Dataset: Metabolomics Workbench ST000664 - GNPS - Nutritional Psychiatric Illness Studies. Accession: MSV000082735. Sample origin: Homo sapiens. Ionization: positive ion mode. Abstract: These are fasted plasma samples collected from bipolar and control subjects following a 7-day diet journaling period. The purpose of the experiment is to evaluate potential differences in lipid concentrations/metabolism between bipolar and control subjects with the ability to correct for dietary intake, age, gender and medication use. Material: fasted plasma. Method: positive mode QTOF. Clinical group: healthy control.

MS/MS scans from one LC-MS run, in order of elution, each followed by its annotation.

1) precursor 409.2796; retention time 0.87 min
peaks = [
    (207.1125, 5, "C11H15N2O2+"),
    (308.1982, 39, "C16H26N3O3+"),
    (374.2451, 23, "C21H32N3O3+ (loss of H2O + NH3)"),
    (392.2547, 100, "C21H34N3O4+ (loss of NH3)"),
    (409.2743, 7)
]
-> Tentative composition C21H37N4O4+. Estimated probability 0.89.

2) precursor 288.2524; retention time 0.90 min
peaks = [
    (95.0869, 27, "C7H11+"),
    (106.0871, 27),
    (107.0873, 19),
    (135.1167, 54, "C10H15+"),
    (153.1263, 42),
    (191.1781, 54),
    (209.1898, 18, "C14H25O+ (loss of C2H9NO2)"),
    (227.2017, 23, "C14H27O2+ (loss of C2H7NO)"),
    (253.2137, 27),
    (288.2521, 100, "C16H34NO3+ precursor")
]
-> Composition C16H34NO3+; not identified further. Estimated probability 0.95.

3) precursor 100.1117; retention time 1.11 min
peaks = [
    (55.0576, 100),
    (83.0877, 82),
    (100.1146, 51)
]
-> No confident match or formula.

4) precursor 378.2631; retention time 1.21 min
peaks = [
    (83.0872, 16),
    (100.1131, 100, "C6H14N+"),
    (256.9619, 14),
    (257.9639, 5),
    (279.0948, 46),
    (378.2597, 15)
]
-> Ion C22H36NO4+, likely [M+H]+ of C22H35NO4; structure open. Estimated probability 0.94.

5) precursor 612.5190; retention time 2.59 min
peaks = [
    (279.2333, 47, "C18H31O2+"),
    (297.2447, 14, "C18H33O3+"),
    (315.2540, 16, "C18H35O4+"),
    (391.3593, 11, "C26H47O2+"),
    (405.3745, 13, "C27H49O2+"),
    (435.3476, 18),
    (559.4714, 52, "C36H63O4+ (loss of 2 H2O + NH3)"),
    (577.4841, 100, "C36H65O5+ (loss of H2O + NH3)"),
    (595.4924, 57, "C36H67O6+ (loss of NH3)"),
    (612.5232, 18, "C36H70NO6+ precursor")
]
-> Ion C36H70NO6+, likely [M+NH4]+ of C36H66O6; structure open. Estimated probability 0.86.

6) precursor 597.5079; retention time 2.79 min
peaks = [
    (137.0603, 20, "C8H9O2+"),
    (281.2488, 40, "C18H33O2+"),
    (317.2702, 17, "C18H37O4+"),
    (403.3596, 22),
    (404.3615, 78),
    (544.3723, 19),
    (544.4789, 22),
    (561.4872, 76, "C36H65O4+ (loss of 2 H2O)"),
    (562.4905, 64),
    (579.4988, 100, "C36H67O5+ (loss of H2O)")
]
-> Composition C36H69O6+; not identified further. This ion alone may not settle the call. Estimated probability 0.91.

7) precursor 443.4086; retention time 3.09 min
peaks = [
    (135.1157, 13),
    (235.2072, 9, "C16H27O+"),
    (265.2589, 8),
    (283.2613, 23),
    (309.2105, 8),
    (339.0127, 19),
    (389.3764, 15, "C27H49O+ (loss of 3 H2O)"),
    (407.3867, 100, "C27H51O2+ (loss of 2 H2O)"),
    (425.4024, 24, "C27H53O3+ (loss of H2O)"),
    (443.4059, 33, "C27H55O4+ precursor")
]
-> Composition C27H55O4+; not identified further. Estimated probability 0.92.

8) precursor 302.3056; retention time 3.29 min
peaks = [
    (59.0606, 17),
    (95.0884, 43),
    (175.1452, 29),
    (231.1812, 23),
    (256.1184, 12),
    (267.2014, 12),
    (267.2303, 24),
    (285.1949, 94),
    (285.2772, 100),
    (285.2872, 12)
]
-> Unassigned.

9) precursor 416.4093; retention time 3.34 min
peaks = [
    (205.1967, 6, "C15H25+"),
    (283.2687, 11),
    (293.2811, 7),
    (299.2649, 6),
    (345.3678, 8),
    (363.3638, 40, "C25H47O+ (loss of 2 H2O + NH3)"),
    (381.3734, 100, "C25H49O2+ (loss of H2O + NH3)"),
    (399.2411, 6),
    (399.3415, 10),
    (416.4105, 12, "C25H54NO3+ precursor")
]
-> Ion C25H54NO3+, likely [M+NH4]+ of C25H50O3; structure open. Estimated probability 0.94.
Chance of each structure for C25H50O3 [M+NH4]+: 17-hydroxypentacosanoic acid, CCCCCCCCC(O)CCCCCCCCCCCCCCCC(=O)O: 7%; 13-hydroxypentacosanoic acid, CCCCCCCCCCCCC(O)CCCCCCCCCCCC(=O)O (in silico): 7%; 16-hydroxypentacosanoic acid, CCCCCCCCCC(O)CCCCCCCCCCCCCCC(=O)O: 6%; 18-hydroxypentacosanoic acid, CCCCCCCC(O)CCCCCCCCCCCCCCCCC(=O)O: 5%; 15-Hydroxy-pentacosanoic acid, CCCCCCCCCCC(O)CCCCCCCCCCCCCC(=O)O: 5%; other: 70%

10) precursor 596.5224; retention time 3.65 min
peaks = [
    (515.4827, 6, "C35H63O2+ (loss of CH7NO3)"),
    (525.4660, 14, "C36H61O2+ (loss of H9NO3)"),
    (543.4772, 64, "C36H63O3+ (loss of 2 H2O + NH3)"),
    (561.4860, 100, "C36H65O4+ (loss of H2O + NH3)"),
    (579.4968, 32, "C36H67O5+ (loss of NH3)"),
    (596.5223, 14, "C36H70NO5+ precursor")
]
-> Tentative composition C36H70NO5+. Estimated probability 0.76.

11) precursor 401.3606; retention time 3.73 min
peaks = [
    (67.0552, 12, "C5H7+"),
    (109.1020, 85, "C8H13+"),
    (127.1125, 18, "C8H15O+"),
    (239.2370, 9, "C16H31O+"),
    (289.0685, 11),
    (296.9600, 10),
    (341.0977, 8),
    (343.0868, 11),
    (365.3415, 78, "C24H45O2+ (loss of 2 H2O)"),
    (383.3530, 100, "C24H47O3+ (loss of H2O)")
]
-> Ion C24H49O4+, likely [M+H]+ of C24H48O4; structure open. Likely class: Fatty Acyls. Estimated probability 0.97.

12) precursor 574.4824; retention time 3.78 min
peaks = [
    (277.2083, 23),
    (279.2311, 26, "C18H31O2+"),
    (373.3127, 9, "C25H41O2+"),
    (447.3309, 6),
    (469.3453, 6),
    (473.3618, 9, "C30H49O4+"),
    (521.4396, 14, "C36H57O2+ (loss of 2 H2O + NH3)"),
    (539.4382, 15),
    (557.4553, 100, "C36H61O4+ (loss of NH3)"),
    (574.4850, 69, "C36H64NO4+ precursor")
]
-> Composition C36H64NO4+; not identified further. Estimated probability 0.99.

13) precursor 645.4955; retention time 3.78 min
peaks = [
    (184.0729, 54, "C5H15NO4P+"),
    (451.2977, 3),
    (645.4927, 100, "C35H70N2O6P+ precursor")
]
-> sphingomyelin; SM 30:2;O2; C35H69N2O6P; [M+H]+. Sum composition; the individual chains are not resolved.

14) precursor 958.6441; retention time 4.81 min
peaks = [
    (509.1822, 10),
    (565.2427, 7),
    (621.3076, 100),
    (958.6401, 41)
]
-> Unknown.

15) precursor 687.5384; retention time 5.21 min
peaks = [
    (184.0734, 54, "C5H15NO4P+"),
    (217.0190, 6),
    (493.3519, 21),
    (515.4618, 8, "C31H64O3P+"),
    (627.3382, 4),
    (675.5391, 5),
    (676.5284, 8),
    (676.5590, 4),
    (677.5254, 5),
    (687.5405, 100, "C38H76N2O6P+ precursor")
]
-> Level 3: SM 33:2;O2 | C38H75N2O6P | [M+H]+.

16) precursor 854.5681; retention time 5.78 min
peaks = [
    (184.0739, 14, "C5H15NO4P+"),
    (577.5195, 34, "C37H69O4+"),
    (837.5497, 4, "C43H82O13P+ (loss of NH3)"),
    (854.5650, 100)
]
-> Precursor ion composition C43H85NO13P+; no structure assigned.

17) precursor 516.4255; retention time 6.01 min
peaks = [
    (127.1098, 8),
    (327.2527, 53, "C19H35O4+"),
    (355.2837, 100, "C21H39O4+"),
    (516.4232, 43, "C29H58NO6+ precursor")
]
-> Ion C29H58NO6+, likely [M+NH4]+ of C29H54O6; structure open. Likely class: Glycerolipids. Estimated probability 0.99.

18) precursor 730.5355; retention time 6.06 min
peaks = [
    (125.0007, 5, "C2H6O4P+"),
    (184.0742, 100, "C5H15NO4P+"),
    (185.0768, 32),
    (712.5813, 9),
    (728.2468, 6)
]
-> phosphatidylcholine; PC 32:2; C40H76NO8P; [M+H]+.

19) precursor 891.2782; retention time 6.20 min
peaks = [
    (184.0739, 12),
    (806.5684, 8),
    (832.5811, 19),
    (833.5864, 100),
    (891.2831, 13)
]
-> No annotation.

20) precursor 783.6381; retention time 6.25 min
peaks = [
    (86.0991, 5),
    (125.0015, 11),
    (184.0745, 100, "C5H15NO4P+"),
    (184.8519, 5),
    (184.9641, 7),
    (185.0768, 39),
    (496.3387, 4),
    (497.3423, 5, "C28H50O5P+"),
    (781.0610, 20)
]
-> SM 40:3;O2, C45H87N2O6P, [M+H]+; sphingomyelin by its class-specific fragments. Only the total of carbons and double bonds is known.

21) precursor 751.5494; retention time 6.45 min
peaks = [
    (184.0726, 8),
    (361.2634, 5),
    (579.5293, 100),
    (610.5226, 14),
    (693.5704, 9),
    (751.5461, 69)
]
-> Composition C40H80O10P+; not identified further. Estimated probability 1.00.

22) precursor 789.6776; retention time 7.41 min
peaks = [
    (125.0001, 6, "C2H6O4P+"),
    (184.0737, 100, "C5H15NO4P+"),
    (185.0763, 38),
    (787.0878, 14)
]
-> [M+H]+ of SM 40:0;O2, C45H93N2O6P. Estimated probability 0.99.

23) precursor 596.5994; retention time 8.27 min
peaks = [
    (256.2670, 3),
    (284.2938, 11, "C18H38NO+"),
    (302.2998, 3),
    (369.3625, 3),
    (560.5712, 7),
    (561.5258, 3),
    (578.5868, 72, "C38H76NO2+ (loss of H2O)"),
    (596.5954, 100, "C38H78NO3+ precursor")
]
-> Tentative composition C38H78NO3+. This ion alone may not settle the call. Estimated probability 0.80.

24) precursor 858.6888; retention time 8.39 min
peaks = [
    (184.0730, 12, "C5H15NO4P+"),
    (763.5082, 3),
    (778.6033, 4),
    (800.6450, 4),
    (815.6985, 9),
    (816.7044, 6),
    (837.6822, 17),
    (838.6815, 16),
    (841.6057, 2),
    (858.6863, 100, "C49H97NO8P+ precursor")
]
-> [M+H]+ of PC 41:1, C49H96NO8P (rule-based lipid annotation). Sum composition; the individual chains are not resolved.

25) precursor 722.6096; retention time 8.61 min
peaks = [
    (282.2793, 5, "C18H36NO+"),
    (319.2234, 7),
    (369.3505, 100, "C27H45+"),
    (605.6039, 10, "C44H77+"),
    (607.5589, 12),
    (687.5681, 9, "C47H75O3+ (loss of H2O + NH3)"),
    (722.6043, 48, "C47H80NO4+ precursor")
]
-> [M+NH4]+ of CE 20:4;O2, C47H76O4. Estimated probability 0.91.

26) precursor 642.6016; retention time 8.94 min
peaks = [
    (341.3036, 22, "C21H41O3+"),
    (607.5651, 100, "C39H75O4+ (loss of H2O + NH3)"),
    (642.6047, 10, "C39H80NO5+ precursor")
]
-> Tentative composition C39H80NO5+.

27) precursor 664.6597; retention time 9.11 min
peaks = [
    (264.2693, 11, "C18H34N+"),
    (278.2853, 32, "C19H36N+"),
    (296.2959, 5, "C19H38NO+"),
    (628.6332, 14),
    (646.6473, 100, "C43H84NO2+ (loss of H2O)"),
    (664.6584, 22, "C43H86NO3+ precursor")
]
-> Composition C43H86NO3+; not identified further. Estimated probability 1.00.

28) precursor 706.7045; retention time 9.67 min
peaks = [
    (320.3340, 25, "C22H42N+"),
    (321.2482, 10),
    (338.3365, 9),
    (367.3390, 11, "C27H43+"),
    (369.3488, 48),
    (670.6710, 22),
    (688.7000, 100, "C46H90NO2+ (loss of H2O)"),
    (689.5773, 9),
    (689.6048, 13),
    (706.7069, 21, "C46H92NO3+ precursor")
]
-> Ion C46H92NO3+, likely [M+H]+ of C46H91NO3; structure open. Estimated probability 0.91.

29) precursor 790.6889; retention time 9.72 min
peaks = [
    (491.4044, 12),
    (493.4232, 23, "C31H57O4+"),
    (495.4370, 13),
    (517.4234, 19, "C33H57O4+"),
    (519.4370, 14),
    (545.4531, 13),
    (547.4727, 9, "C35H63O4+"),
    (573.4857, 13, "C37H65O4+"),
    (575.5012, 25, "C37H67O4+"),
    (790.6880, 100, "C49H92NO6+ precursor")
]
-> Composition C49H92NO6+; not identified further. Estimated probability 1.00.

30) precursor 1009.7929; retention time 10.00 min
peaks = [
    (59.0626, 4),
    (195.0354, 3),
    (849.6886, 4),
    (850.6979, 3, "C54H92NO6+"),
    (851.6915, 11),
    (924.7261, 14, "C64H94NO3+ (loss of CH11NO3)"),
    (927.7316, 3, "C63H95N2O3+ (loss of C2H10O3)"),
    (949.7201, 7, "C62H95NO6+•"),
    (951.7159, 9, "C61H95N2O6+ (loss of C4H10)"),
    (1009.7943, 100, "C65H105N2O6+ precursor")
]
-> Composition C65H105N2O6+; not identified further. This ion alone may not settle the call. Estimated probability 0.97.

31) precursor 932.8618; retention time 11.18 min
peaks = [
    (575.5030, 8, "C37H67O4+"),
    (577.5166, 5, "C37H69O4+"),
    (603.5320, 10, "C39H71O4+"),
    (605.5456, 4),
    (631.5654, 9, "C41H75O4+"),
    (633.5802, 19, "C41H77O4+"),
    (635.5947, 11, "C41H79O4+"),
    (659.5933, 15),
    (661.6062, 6, "C42H79NO4+•"),
    (932.8593, 100, "C59H114NO6+ precursor")
]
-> Composition C59H114NO6+; not identified further. Estimated probability 1.00.

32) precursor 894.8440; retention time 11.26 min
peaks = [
    (509.4474, 5),
    (523.4748, 3, "C33H63O4+"),
    (593.5533, 10, "C38H73O4+"),
    (597.4890, 4),
    (607.5670, 6, "C39H75O4+"),
    (621.5812, 22, "C40H77O4+"),
    (635.5858, 7),
    (649.6099, 13, "C42H81O4+"),
    (859.7014, 6),
    (894.8425, 100, "C56H112NO6+ precursor")
]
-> Precursor ion composition C56H112NO6+; no structure assigned.

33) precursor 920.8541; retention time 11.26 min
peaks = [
    (535.4741, 4, "C34H63O4+"),
    (549.4905, 3, "C35H65O4+"),
    (619.5715, 3, "C40H75O4+"),
    (621.5861, 5, "C40H77O4+"),
    (647.5974, 13, "C42H79O4+"),
    (649.6113, 14, "C42H81O4+"),
    (661.6103, 3, "C43H81O4+"),
    (663.6215, 2),
    (675.6307, 3, "C44H83O4+"),
    (920.8589, 100, "C58H114NO6+ precursor")
]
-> Tentative composition C58H114NO6+.

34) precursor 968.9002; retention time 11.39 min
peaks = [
    (599.4875, 6),
    (599.5109, 11),
    (603.5334, 6, "C39H71O4+"),
    (669.6039, 29, "C44H79NO3+•"),
    (671.6255, 100, "C44H81NO3+•"),
    (673.6502, 12, "C45H85O3+"),
    (695.6100, 8),
    (951.8633, 41),
    (951.9066, 12, "C63H117NO4+•"),
    (965.8568, 9)
]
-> Composition C63H118NO5+; not identified further. This ion alone may not settle the call. Estimated probability 0.92.

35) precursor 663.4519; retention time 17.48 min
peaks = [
    (217.0197, 1),
    (383.1361, 1),
    (439.2076, 9),
    (469.3343, 3),
    (495.2629, 28),
    (551.3299, 29, "C34H48O4P+"),
    (587.0435, 1),
    (587.0665, 2),
    (607.3913, 27, "C38H56O4P+ (loss of C4H8)"),
    (663.4517, 100, "C42H64O4P+ precursor")
]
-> Tentative composition C42H64O4P+. This ion alone may not settle the call. Estimated probability 0.87.
